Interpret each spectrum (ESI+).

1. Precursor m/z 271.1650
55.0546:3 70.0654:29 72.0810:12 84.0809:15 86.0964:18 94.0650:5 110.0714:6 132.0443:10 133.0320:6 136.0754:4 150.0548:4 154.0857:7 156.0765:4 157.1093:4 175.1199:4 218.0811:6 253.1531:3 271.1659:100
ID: Ion formula probably C13H23N2O4+. Likely class: Carboxylic acids and derivatives. Estimated probability 0.80. tR 2.1 min.

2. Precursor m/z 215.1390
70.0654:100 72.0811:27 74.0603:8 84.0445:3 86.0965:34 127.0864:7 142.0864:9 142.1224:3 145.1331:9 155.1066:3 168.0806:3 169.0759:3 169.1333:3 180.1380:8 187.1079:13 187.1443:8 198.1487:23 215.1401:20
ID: Fragment formulas: 86.0965 C5H12N+, 72.0811 C4H10N+, 70.0654 C4H8N+. Ion C10H19N2O3+, likely [M+H]+ of C10H18N2O3; structure open. Likely class: Carboxylic acids and derivatives. Estimated probability 0.91. tR 2.1 min.
Structure candidates for C10H18N2O3 [M+H]+, most likely first: H-Pro-Val-OH, CC(C)C(NC(=O)C1CCCN1)C(=O)O, p=0.11; not listed, p=0.89

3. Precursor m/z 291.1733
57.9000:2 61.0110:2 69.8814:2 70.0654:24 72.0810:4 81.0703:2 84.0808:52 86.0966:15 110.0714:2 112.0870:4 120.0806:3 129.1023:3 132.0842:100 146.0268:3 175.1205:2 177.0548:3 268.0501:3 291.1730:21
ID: Main product ions: 132.0842 C6H14NS+, 84.0808 C5H10N+. Ion C13H27N2O3S+, likely [M+H]+ of C13H26N2O3S; structure open. Likely class: Carboxylic acids and derivatives. Estimated probability 0.96. tR 2.1 min.

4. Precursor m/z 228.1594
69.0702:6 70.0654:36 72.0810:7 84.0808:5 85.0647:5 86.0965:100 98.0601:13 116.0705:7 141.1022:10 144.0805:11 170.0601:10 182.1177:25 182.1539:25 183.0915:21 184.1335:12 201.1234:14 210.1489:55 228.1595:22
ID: Assigned ions: 210.1489 C12H20NO2+, 86.0965 C5H12N+. Ion C12H22NO3+, likely [M+H]+ of C12H21NO3; structure open. Likely class: Carboxylic acids and derivatives. Estimated probability 0.88. tR 2.2 min.
Structure candidates for C12H21NO3 [M+H]+, most likely first: 2-(hex-2-enoylamino)-4-methylpentanoic acid, CCCC=CC(=O)NC(CC(C)C)C(=O)O (in silico), p=0.12; CCCC=CC(=O)NC(C(=O)O)C(C)CC (in silico), p=0.09; not listed, p=0.79

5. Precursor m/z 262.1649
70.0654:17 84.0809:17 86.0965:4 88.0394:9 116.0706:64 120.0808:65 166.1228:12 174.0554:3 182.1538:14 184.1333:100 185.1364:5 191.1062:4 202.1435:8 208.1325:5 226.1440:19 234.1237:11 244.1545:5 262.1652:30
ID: Ion C12H24NO5+, likely [M+H]+ of C12H23NO5; structure open. Estimated probability 0.99. tR 2.2 min.

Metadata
Source: Homo sapiens
Instrument: Q Exactive
Preparation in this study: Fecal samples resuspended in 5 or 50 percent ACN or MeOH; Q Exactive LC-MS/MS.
Material: feces
Extract: 50% acetonitrile
Title: Fecal characterization test dataset
Tags: feces
Repository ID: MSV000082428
